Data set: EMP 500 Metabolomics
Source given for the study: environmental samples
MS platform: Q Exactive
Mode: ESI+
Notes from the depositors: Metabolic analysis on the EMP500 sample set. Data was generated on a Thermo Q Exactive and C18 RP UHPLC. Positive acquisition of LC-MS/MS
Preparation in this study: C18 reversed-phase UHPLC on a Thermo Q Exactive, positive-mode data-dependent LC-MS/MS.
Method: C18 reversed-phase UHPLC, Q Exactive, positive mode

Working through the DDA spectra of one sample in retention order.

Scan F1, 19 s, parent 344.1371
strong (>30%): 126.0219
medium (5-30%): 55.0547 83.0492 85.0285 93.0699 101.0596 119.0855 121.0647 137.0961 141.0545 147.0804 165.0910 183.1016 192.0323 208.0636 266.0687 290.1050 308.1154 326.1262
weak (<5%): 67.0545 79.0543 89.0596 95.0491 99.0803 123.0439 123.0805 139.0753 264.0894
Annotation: Likely formula C12H25NO8S ([M+H]+, ion C12H26NO8S+). Class: Fatty Acyls.
Peak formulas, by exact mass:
55.0547 C4H7+
79.0543 C6H7+
83.0492 C5H7O+
85.0285 C4H5O2+
89.0596 C4H9O2+
93.0699 C7H9+
99.0803 C6H11O+
101.0596 C5H9O2+
119.0855 C9H11+
121.0647 C8H9O+
123.0805 C8H11O+
126.0219 C2H8NO3S+
137.0961 C9H13O+
139.0753 C8H11O2+
141.0545 C7H9O3+
147.0804 C10H11O+ (loss of C2H15NO7S)
165.0910 C10H13O2+ (loss of C2H13NO6S)
183.1016 C10H15O3+ (loss of C2H11NO5S)
208.0636 C7H14NO4S+ (loss of C5H12O4)
266.0687 C9H16NO6S+ (loss of C3H10O2)
290.1050 C12H20NO5S+ (loss of 3 H2O)
308.1154 C12H22NO6S+ (loss of 2 H2O)
326.1262 C12H24NO7S+ (loss of H2O)
Chance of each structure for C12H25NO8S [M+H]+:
Desacyl-carteriosulfonic acid, CC(O)CC(O)C(O)CC(O)CCC(=O)NCCS(=O)(=O)O: 0.50
other: 0.50

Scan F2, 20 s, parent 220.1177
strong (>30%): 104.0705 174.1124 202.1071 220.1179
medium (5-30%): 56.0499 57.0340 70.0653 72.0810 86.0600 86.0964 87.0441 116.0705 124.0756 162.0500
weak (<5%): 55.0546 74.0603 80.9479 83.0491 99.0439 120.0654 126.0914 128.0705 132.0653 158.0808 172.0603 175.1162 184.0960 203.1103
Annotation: Likely formula C9H17NO5 ([M+H]+, ion C9H18NO5+). Class: Carboxylic acids and derivatives.
Peak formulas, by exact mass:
56.0499 C3H6N+ (loss of C6H12O5)
57.0340 C3H5O+ (loss of C6H13NO4)
70.0653 C4H8N+ (loss of C5H10O5)
72.0810 C4H10N+ (loss of C5H8O5)
86.0600 C4H8NO+ (loss of C5H10O4)
86.0964 C5H12N+ (loss of C4H6O5)
87.0441 C4H7O2+ (loss of C5H11NO3)
104.0705 C4H10NO2+ (loss of C5H8O3)
116.0705 C5H10NO2+ (loss of C4H8O3)
124.0756 C7H10NO+ (loss of C2H8O4)
158.0808 C7H12NO3+ (loss of C2H6O2)
174.1124 C8H16NO3+ (loss of CH2O2)
184.0960 C9H14NO3+ (loss of 2 H2O)
202.1071 C9H16NO4+ (loss of H2O)
220.1179 C9H18NO5+ (precursor)

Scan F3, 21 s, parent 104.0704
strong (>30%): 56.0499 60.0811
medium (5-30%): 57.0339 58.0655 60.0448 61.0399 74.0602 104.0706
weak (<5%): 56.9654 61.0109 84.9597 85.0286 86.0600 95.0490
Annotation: Ion formula C4H10NO2+; adduct and structure open.
Peak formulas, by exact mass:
56.0499 C3H6N+ (loss of CH4O2)
57.0339 C3H5O+ (loss of CH5NO)
58.0655 C3H8N+ (loss of CH2O2)
60.0448 C2H6NO+ (loss of C2H4O)
60.0811 C3H10N+ (loss of CO2)
74.0602 C3H8NO+ (loss of CH2O)
104.0706 C4H10NO2+ (precursor)

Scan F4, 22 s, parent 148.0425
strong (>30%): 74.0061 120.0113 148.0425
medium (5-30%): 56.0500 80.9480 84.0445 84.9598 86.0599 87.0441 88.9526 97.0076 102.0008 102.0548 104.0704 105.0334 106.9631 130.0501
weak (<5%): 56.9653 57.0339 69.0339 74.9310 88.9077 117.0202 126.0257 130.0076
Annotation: Ion formula C5H10NO2S+; adduct and structure open. Class: Carboxylic acids and derivatives.
Peak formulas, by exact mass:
56.0500 C3H6N+ (loss of C2H4O2S)
74.0061 C2H4NS+ (loss of C3H6O2)
84.0445 C4H6NO+ (loss of CH4OS)
86.0599 C4H8NO+ (loss of CH2OS)
87.0441 C4H7O2+ (loss of CH3NS)
102.0008 C3H4NOS+ (loss of C2H6O)
102.0548 C4H8NO2+ (loss of CH2S)
104.0704 C4H10NO2+ (loss of CS)
120.0113 C3H6NO2S+ (loss of C2H4)
148.0425 C5H10NO2S+ (precursor)
Chance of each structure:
thiomorpholine-3-carboxylic acid, O=C(O)C1CSCCN1 as [M+H]+: 0.20
Hydroxyethylcysteine, NC(CSCCO)C(=O)O as [M+H-H2O]+: 0.16
other: 0.64

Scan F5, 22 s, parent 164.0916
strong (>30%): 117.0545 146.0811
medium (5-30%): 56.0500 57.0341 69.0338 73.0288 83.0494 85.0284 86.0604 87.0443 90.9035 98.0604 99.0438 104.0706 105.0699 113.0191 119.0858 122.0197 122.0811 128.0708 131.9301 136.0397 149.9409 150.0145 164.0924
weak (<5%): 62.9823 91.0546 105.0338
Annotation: Ion formula C6H14NO4+; adduct and structure open.
Peak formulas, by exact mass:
56.0500 C3H6N+ (loss of C3H8O4)
57.0341 C3H5O+ (loss of C3H9NO3)
69.0338 C4H5O+ (loss of C2H9NO3)
73.0288 C3H5O2+ (loss of C3H9NO2)
83.0494 C5H7O+ (loss of CH7NO3)
85.0284 C4H5O2+ (loss of C2H9NO2)
86.0604 C4H8NO+ (loss of C2H6O3)
87.0443 C4H7O2+ (loss of C2H7NO2)
98.0604 C5H8NO+ (loss of CH6O3)
99.0438 C5H7O2+ (loss of CH7NO2)
104.0706 C4H10NO2+ (loss of C2H4O2)
117.0545 C5H9O3+ (loss of CH5NO)
122.0811 C4H12NO3+ (loss of C2H2O)
128.0708 C6H10NO2+ (loss of 2 H2O)
146.0811 C6H12NO3+ (loss of H2O)
164.0924 C6H14NO4+ (precursor)
Chance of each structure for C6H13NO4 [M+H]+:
5-(hydroxymethyl)piperidine-2,3,4-triol, OCC1CNC(O)C(O)C1O: 0.11
Fucosamine, CC1OC(O)C(N)C(O)C1O: 0.07
other: 0.82

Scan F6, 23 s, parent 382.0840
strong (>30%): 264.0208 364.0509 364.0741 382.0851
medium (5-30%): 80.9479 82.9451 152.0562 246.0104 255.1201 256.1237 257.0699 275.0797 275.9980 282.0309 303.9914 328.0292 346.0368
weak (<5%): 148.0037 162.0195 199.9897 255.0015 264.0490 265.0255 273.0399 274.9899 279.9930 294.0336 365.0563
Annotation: Not annotated.

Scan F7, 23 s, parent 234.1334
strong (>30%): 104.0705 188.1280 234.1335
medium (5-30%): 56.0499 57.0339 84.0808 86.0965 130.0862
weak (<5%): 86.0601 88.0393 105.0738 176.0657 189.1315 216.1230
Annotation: Likely formula C10H19NO5 ([M+H]+, ion C10H20NO5+). Class: Carboxylic acids and derivatives.
Peak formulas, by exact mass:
56.0499 C3H6N+ (loss of C7H14O5)
57.0339 C3H5O+ (loss of C7H15NO4)
84.0808 C5H10N+ (loss of C5H10O5)
86.0965 C5H12N+ (loss of C5H8O5)
104.0705 C4H10NO2+ (loss of C6H10O3)
130.0862 C6H12NO2+ (loss of C4H8O3)
188.1280 C9H18NO3+ (loss of CH2O2)
216.1230 C10H18NO4+ (loss of H2O)
234.1335 C10H20NO5+ (precursor)
Chance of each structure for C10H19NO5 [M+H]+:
CC(C)CC(NC(C(=O)O)C(C)O)C(=O)O: 0.49
other: 0.51

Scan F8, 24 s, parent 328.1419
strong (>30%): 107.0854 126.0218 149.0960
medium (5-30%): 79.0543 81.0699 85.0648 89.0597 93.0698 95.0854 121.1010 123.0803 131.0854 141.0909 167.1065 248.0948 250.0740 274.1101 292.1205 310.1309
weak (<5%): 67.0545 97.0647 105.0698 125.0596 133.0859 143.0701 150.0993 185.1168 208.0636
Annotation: Likely formula C12H25NO7S ([M+H]+, ion C12H26NO7S+). Class: Fatty Acyls.
Peak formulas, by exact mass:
79.0543 C6H7+
81.0699 C6H9+
85.0648 C5H9O+
89.0597 C4H9O2+
93.0698 C7H9+
95.0854 C7H11+
105.0698 C8H9+
107.0854 C8H11+
121.1010 C9H13+
123.0803 C8H11O+
126.0218 C2H8NO3S+
131.0854 C10H11+ (loss of C2H15NO7S)
141.0909 C8H13O2+ (loss of C4H13NO5S)
149.0960 C10H13O+ (loss of C2H13NO6S)
167.1065 C10H15O2+ (loss of C2H11NO5S)
248.0948 C10H18NO4S+ (loss of C2H8O3)
250.0740 C9H16NO5S+ (loss of C3H10O2)
274.1101 C12H20NO4S+ (loss of 3 H2O)
292.1205 C12H22NO5S+ (loss of 2 H2O)
310.1309 C12H24NO6S+ (loss of H2O)

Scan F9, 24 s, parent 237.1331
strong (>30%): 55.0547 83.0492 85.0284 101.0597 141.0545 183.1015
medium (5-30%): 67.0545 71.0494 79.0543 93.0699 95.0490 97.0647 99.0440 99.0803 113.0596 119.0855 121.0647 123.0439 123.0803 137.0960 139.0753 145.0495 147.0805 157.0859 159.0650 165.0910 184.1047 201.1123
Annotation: Ion formula C10H21O6+; adduct and structure open.
Peak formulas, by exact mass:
55.0547 C4H7+ (loss of C6H14O6)
67.0545 C5H7+ (loss of C5H14O6)
71.0494 C4H7O+ (loss of C6H14O5)
79.0543 C6H7+ (loss of C4H14O6)
83.0492 C5H7O+ (loss of C5H14O5)
85.0284 C4H5O2+ (loss of C6H16O4)
93.0699 C7H9+ (loss of C3H12O6)
95.0490 C6H7O+ (loss of C4H14O5)
97.0647 C6H9O+ (loss of C4H12O5)
99.0440 C5H7O2+ (loss of C5H14O4)
99.0803 C6H11O+ (loss of C4H10O5)
101.0597 C5H9O2+ (loss of C5H12O4)
113.0596 C6H9O2+ (loss of C4H12O4)
119.0855 C9H11+ (loss of CH10O6)
121.0647 C8H9O+ (loss of C2H12O5)
123.0439 C7H7O2+ (loss of C3H14O4)
123.0803 C8H11O+ (loss of C2H10O5)
137.0960 C9H13O+ (loss of CH8O5)
139.0753 C8H11O2+ (loss of C2H10O4)
141.0545 C7H9O3+ (loss of C3H12O3)
147.0805 C10H11O+ (loss of H10O5)
157.0859 C8H13O3+ (loss of C2H8O3)
159.0650 C7H11O4+ (loss of C3H10O2)
165.0910 C10H13O2+ (loss of H8O4)
183.1015 C10H15O3+ (loss of 3 H2O)
201.1123 C10H17O4+ (loss of 2 H2O)

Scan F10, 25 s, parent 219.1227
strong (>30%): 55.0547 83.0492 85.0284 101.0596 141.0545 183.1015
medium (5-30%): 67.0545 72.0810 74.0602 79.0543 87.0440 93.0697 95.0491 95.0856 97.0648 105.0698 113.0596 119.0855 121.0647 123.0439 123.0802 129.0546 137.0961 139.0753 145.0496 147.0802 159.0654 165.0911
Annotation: Likely formula C10H18O5 ([M+H]+, ion C10H19O5+).
Peak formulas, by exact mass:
55.0547 C4H7+ (loss of C6H12O5)
67.0545 C5H7+ (loss of C5H12O5)
79.0543 C6H7+ (loss of C4H12O5)
83.0492 C5H7O+ (loss of C5H12O4)
85.0284 C4H5O2+ (loss of C6H14O3)
87.0440 C4H7O2+ (loss of C6H12O3)
93.0697 C7H9+ (loss of C3H10O5)
95.0491 C6H7O+ (loss of C4H12O4)
95.0856 C7H11+ (loss of C3H8O5)
97.0648 C6H9O+ (loss of C4H10O4)
101.0596 C5H9O2+ (loss of C5H10O3)
105.0698 C8H9+ (loss of C2H10O5)
113.0596 C6H9O2+ (loss of C4H10O3)
119.0855 C9H11+ (loss of CH8O5)
121.0647 C8H9O+ (loss of C2H10O4)
123.0439 C7H7O2+ (loss of C3H12O3)
123.0802 C8H11O+ (loss of C2H8O4)
129.0546 C6H9O3+ (loss of C4H10O2)
137.0961 C9H13O+ (loss of CH6O4)
139.0753 C8H11O2+ (loss of C2H8O3)
141.0545 C7H9O3+ (loss of C3H10O2)
145.0496 C6H9O4+ (loss of C4H10O)
147.0802 C10H11O+ (loss of H8O4)
159.0654 C7H11O4+ (loss of C3H8O)
165.0911 C10H13O2+ (loss of 3 H2O)
183.1015 C10H15O3+ (loss of 2 H2O)

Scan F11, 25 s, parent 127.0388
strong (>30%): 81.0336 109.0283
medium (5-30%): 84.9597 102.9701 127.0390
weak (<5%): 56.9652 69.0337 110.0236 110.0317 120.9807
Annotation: Ion formula C6H7O3+; adduct and structure open.
Peak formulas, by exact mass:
81.0336 C5H5O+ (loss of CH2O2)
109.0283 C6H5O2+ (loss of H2O)
127.0390 C6H7O3+ (precursor)

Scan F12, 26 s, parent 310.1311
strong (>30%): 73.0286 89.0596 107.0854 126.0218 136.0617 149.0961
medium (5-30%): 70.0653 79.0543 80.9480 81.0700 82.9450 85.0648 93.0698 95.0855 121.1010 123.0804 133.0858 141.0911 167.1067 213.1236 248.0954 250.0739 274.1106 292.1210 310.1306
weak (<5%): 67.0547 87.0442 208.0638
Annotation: Ion formula C12H24NO6S+; adduct and structure open. Another ion of the same compound would help confirm this.
Peak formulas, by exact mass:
70.0653 C4H8N+
73.0286 C3H5O2+
79.0543 C6H7+
81.0700 C6H9+
85.0648 C5H9O+
89.0596 C4H9O2+
93.0698 C7H9+
95.0855 C7H11+
107.0854 C8H11+
121.1010 C9H13+ (loss of C3H11NO6S)
123.0804 C8H11O+ (loss of C4H13NO5S)
126.0218 C2H8NO3S+ (loss of C10H16O3)
133.0858 C6H13O3+ (loss of C6H11NO3S)
141.0911 C8H13O2+ (loss of C4H11NO4S)
149.0961 C10H13O+ (loss of C2H11NO5S)
167.1067 C10H15O2+ (loss of C2H9NO4S)
248.0954 C10H18NO4S+ (loss of C2H6O2)
250.0739 C9H16NO5S+ (loss of C3H8O)
274.1106 C12H20NO4S+ (loss of 2 H2O)
292.1210 C12H22NO5S+ (loss of H2O)
310.1306 C12H24NO6S+ (precursor)

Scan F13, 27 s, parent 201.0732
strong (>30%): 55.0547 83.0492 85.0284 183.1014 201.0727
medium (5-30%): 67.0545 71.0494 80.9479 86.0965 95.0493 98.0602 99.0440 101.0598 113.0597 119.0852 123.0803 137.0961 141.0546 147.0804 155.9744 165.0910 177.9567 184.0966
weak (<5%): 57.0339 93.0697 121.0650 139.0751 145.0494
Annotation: Likely formula C7H14O5 ([M+Na]+, ion C7H14NaO5+). Another ion of the same compound would help confirm this.
Peak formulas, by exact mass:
55.0547 C4H7+ (loss of C3H7NaO5)
57.0339 C3H5O+ (loss of C4H9NaO4)
67.0545 C5H7+ (loss of C2H7NaO5)
71.0494 C4H7O+ (loss of C3H7NaO4)
83.0492 C5H7O+ (loss of C2H7NaO4)
85.0284 C4H5O2+ (loss of C3H9NaO3)
93.0697 C7H9+ (loss of H5NaO5)
95.0493 C6H7O+ (loss of CH7NaO4)
99.0440 C5H7O2+ (loss of C2H7NaO3)
101.0598 C5H9O2+ (loss of C2H5NaO3)
113.0597 C6H9O2+ (loss of CH5NaO3)
141.0546 C7H9O3+ (loss of H5NaO2)
145.0494 C6H9O4+ (loss of CH5NaO)
201.0727 C7H14NaO5+ (precursor)

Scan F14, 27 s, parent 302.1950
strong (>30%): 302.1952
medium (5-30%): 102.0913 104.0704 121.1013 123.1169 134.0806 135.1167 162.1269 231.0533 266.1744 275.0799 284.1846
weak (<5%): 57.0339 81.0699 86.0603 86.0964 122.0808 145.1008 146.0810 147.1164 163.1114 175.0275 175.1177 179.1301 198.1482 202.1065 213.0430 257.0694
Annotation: Ion formula probably C15H28NO5+.
Peak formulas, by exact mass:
57.0339 C3H5O+
81.0699 C6H9+
86.0603 C4H8NO+
86.0964 C5H12N+
102.0913 C5H12NO+
104.0704 C4H10NO2+ (loss of C11H18O3)
121.1013 C9H13+ (loss of C6H15NO5)
122.0808 C4H12NO3+ (loss of C11H16O2)
123.1169 C9H15+ (loss of C6H13NO5)
134.0806 C5H12NO3+ (loss of C10H16O2)
135.1167 C10H15+ (loss of C5H13NO5)
145.1008 C11H13+ (loss of C4H15NO5)
146.0810 C6H12NO3+ (loss of C9H16O2)
147.1164 C11H15+ (loss of C4H13NO5)
162.1269 C11H16N+ (loss of C4H12O5)
163.1114 C11H15O+ (loss of C4H13NO4)
198.1482 C11H20NO2+ (loss of C4H8O3)
202.1065 C9H16NO4+ (loss of C6H12O)
266.1744 C15H24NO3+ (loss of 2 H2O)
284.1846 C15H26NO4+ (loss of H2O)
302.1952 C15H28NO5+ (precursor)

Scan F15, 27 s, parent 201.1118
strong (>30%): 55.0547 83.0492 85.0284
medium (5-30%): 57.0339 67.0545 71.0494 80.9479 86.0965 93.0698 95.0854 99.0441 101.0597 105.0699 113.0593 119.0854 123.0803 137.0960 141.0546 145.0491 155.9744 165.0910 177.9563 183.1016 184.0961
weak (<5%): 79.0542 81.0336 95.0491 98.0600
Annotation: Formula only (level 4): ion C10H17O4+; adduct uncertain.
Peak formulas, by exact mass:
55.0547 C4H7+ (loss of C6H10O4)
57.0339 C3H5O+ (loss of C7H12O3)
67.0545 C5H7+ (loss of C5H10O4)
71.0494 C4H7O+ (loss of C6H10O3)
79.0542 C6H7+ (loss of C4H10O4)
81.0336 C5H5O+ (loss of C5H12O3)
83.0492 C5H7O+ (loss of C5H10O3)
85.0284 C4H5O2+ (loss of C6H12O2)
93.0698 C7H9+ (loss of C3H8O4)
95.0491 C6H7O+ (loss of C4H10O3)
95.0854 C7H11+ (loss of C3H6O4)
99.0441 C5H7O2+ (loss of C5H10O2)
101.0597 C5H9O2+ (loss of C5H8O2)
105.0699 C8H9+ (loss of C2H8O4)
113.0593 C6H9O2+ (loss of C4H8O2)
119.0854 C9H11+ (loss of CH6O4)
123.0803 C8H11O+ (loss of C2H6O3)
137.0960 C9H13O+ (loss of CH2O2 + H2O)
141.0546 C7H9O3+ (loss of C3H8O)
145.0491 C6H9O4+ (loss of C4H8)
165.0910 C10H13O2+ (loss of 2 H2O)
183.1016 C10H15O3+ (loss of H2O)

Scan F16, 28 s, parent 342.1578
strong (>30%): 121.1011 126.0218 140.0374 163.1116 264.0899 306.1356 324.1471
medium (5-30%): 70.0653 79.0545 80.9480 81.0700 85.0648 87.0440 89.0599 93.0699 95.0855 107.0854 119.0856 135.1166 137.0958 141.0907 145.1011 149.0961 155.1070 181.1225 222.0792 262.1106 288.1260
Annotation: Likely formula C13H27NO7S ([M+H]+, ion C13H28NO7S+).
Peak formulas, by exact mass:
70.0653 C4H8N+
79.0545 C6H7+
81.0700 C6H9+
85.0648 C5H9O+
87.0440 C4H7O2+
89.0599 C4H9O2+
93.0699 C7H9+
95.0855 C7H11+
107.0854 C8H11+
119.0856 C9H11+
121.1011 C9H13+
126.0218 C2H8NO3S+
135.1166 C10H15+
137.0958 C9H13O+
140.0374 C3H10NO3S+
141.0907 C8H13O2+
145.1011 C11H13+ (loss of C2H15NO7S)
149.0961 C10H13O+ (loss of C3H15NO6S)
155.1070 C9H15O2+ (loss of C4H13NO5S)
163.1116 C11H15O+ (loss of C2H13NO6S)
181.1225 C11H17O2+ (loss of C2H11NO5S)
222.0792 C8H16NO4S+ (loss of C5H12O3)
262.1106 C11H20NO4S+ (loss of C2H8O3)
264.0899 C10H18NO5S+ (loss of C3H10O2)
288.1260 C13H22NO4S+ (loss of 3 H2O)
306.1356 C13H24NO5S+ (loss of 2 H2O)
324.1471 C13H26NO6S+ (loss of H2O)

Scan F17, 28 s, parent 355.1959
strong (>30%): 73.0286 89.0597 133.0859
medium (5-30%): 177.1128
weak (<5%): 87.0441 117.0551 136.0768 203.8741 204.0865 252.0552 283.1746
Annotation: Likely formula C15H30O9 ([M+H]+, ion C15H31O9+). Class: Carboxylic acids and derivatives.
Peak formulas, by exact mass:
73.0286 C3H5O2+
89.0597 C4H9O2+
133.0859 C6H13O3+
177.1128 C8H17O4+ (loss of C7H14O5)
Chance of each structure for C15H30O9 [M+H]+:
O=COCCOCCOCCOCCOCCOCCOCCO (in silico): 0.22
other: 0.78

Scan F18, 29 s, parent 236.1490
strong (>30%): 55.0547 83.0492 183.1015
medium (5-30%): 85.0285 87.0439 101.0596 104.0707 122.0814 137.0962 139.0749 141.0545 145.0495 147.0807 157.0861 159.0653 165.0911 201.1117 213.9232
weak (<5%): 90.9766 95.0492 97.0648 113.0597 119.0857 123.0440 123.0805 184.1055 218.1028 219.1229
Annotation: Ion formula C10H22NO5+; adduct and structure open.
Peak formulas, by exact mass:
55.0547 C4H7+ (loss of C6H15NO5)
83.0492 C5H7O+ (loss of C5H15NO4)
85.0285 C4H5O2+ (loss of C6H17NO3)
87.0439 C4H7O2+ (loss of C6H15NO3)
101.0596 C5H9O2+ (loss of C5H13NO3)
113.0597 C6H9O2+ (loss of C4H13NO3)
119.0857 C9H11+ (loss of CH11NO5)
137.0962 C9H13O+ (loss of CH9NO4)
139.0749 C8H11O2+ (loss of C2H11NO3)
141.0545 C7H9O3+ (loss of C3H13NO2)
147.0807 C10H11O+ (loss of H11NO4)
157.0861 C8H13O3+ (loss of C2H9NO2)
159.0653 C7H11O4+ (loss of C3H11NO)
165.0911 C10H13O2+ (loss of H9NO3)
183.1015 C10H15O3+ (loss of 2 H2O + NH3)
201.1117 C10H17O4+ (loss of H2O + NH3)
219.1229 C10H19O5+ (loss of NH3)

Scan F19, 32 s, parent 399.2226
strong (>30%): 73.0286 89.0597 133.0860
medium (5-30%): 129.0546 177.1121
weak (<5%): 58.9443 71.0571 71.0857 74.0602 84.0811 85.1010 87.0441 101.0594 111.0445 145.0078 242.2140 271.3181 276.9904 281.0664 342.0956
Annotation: Likely formula C17H34O10 ([M+H]+, ion C17H35O10+).
Peak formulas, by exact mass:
73.0286 C3H5O2+
87.0441 C4H7O2+
89.0597 C4H9O2+
101.0594 C5H9O2+
129.0546 C6H9O3+
133.0860 C6H13O3+
177.1121 C8H17O4+
Chance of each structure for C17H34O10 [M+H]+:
O=COCCOCCOCCOCCOCCOCCOCCOCCO (in silico): 0.17
O=C(O)CCOCCOCCOCCOCCOCCOCCOCCO: 0.15
other: 0.68

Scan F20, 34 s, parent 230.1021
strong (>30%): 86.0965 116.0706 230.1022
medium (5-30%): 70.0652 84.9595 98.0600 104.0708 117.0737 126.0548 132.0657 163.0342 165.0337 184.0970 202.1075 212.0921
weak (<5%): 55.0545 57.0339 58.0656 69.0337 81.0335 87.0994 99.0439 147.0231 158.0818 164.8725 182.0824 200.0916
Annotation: Ion formula C10H16NO5+; adduct and structure open.
Peak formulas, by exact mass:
69.0337 C4H5O+ (loss of C6H11NO4)
70.0652 C4H8N+ (loss of C6H8O5)
86.0965 C5H12N+ (loss of C5H4O5)
98.0600 C5H8NO+ (loss of C5H8O4)
104.0708 C4H10NO2+ (loss of C6H6O3)
116.0706 C5H10NO2+ (loss of C5H6O3)
126.0548 C6H8NO2+ (loss of C4H8O3)
132.0657 C5H10NO3+ (loss of C5H6O2)
184.0970 C9H14NO3+ (loss of CH2O2)
200.0916 C9H14NO4+ (loss of CH2O)
202.1075 C9H16NO4+ (loss of CO)
212.0921 C10H14NO4+ (loss of H2O)
230.1022 C10H16NO5+ (precursor)

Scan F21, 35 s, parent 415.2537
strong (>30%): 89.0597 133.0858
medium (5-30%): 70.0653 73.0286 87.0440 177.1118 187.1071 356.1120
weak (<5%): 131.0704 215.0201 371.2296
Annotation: Level 3: C18H38O10 | [M+H]+ | Nonaethylene glycol or isomer | C(O)COCCOCCOCCOCCOCCOCCOCCOCCO. Belongs to Organooxygen compounds.
Peak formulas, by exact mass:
87.0440 C4H7O2+
89.0597 C4H9O2+
131.0704 C6H11O3+
133.0858 C6H13O3+
177.1118 C8H17O4+

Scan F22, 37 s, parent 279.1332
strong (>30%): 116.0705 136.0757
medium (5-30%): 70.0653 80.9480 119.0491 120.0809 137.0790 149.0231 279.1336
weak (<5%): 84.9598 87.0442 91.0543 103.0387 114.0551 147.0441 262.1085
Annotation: Putatively tyrosyl-proline (C14H18N2O4, [M+H]+): NC(Cc1ccc(O)cc1)C(=O)N1CCCC1C(=O)O. Compound class: Organic acids and derivatives > Carboxylic acids and derivatives.
Peak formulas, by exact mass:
70.0653 C4H8N+ pyrrolinium (proline/pyrrolidine immonium)
91.0543 C7H7+ benzyl/tropylium
114.0551 C5H8NO2+ (piece *N1CCCC1C(=O)O)
116.0705 C5H10NO2+ (piece *N1CCCC1C(=O)O)
119.0491 C8H7O+ (loss of C6H12N2O3)
136.0757 C8H10NO+ tyrosine immonium
147.0441 C9H7O2+ (loss of C5H12N2O2)
149.0231 C8H5O3+ (loss of C6H14N2O)
262.1085 C14H16NO4+ (loss of NH3)
279.1336 C14H19N2O4+ (precursor)
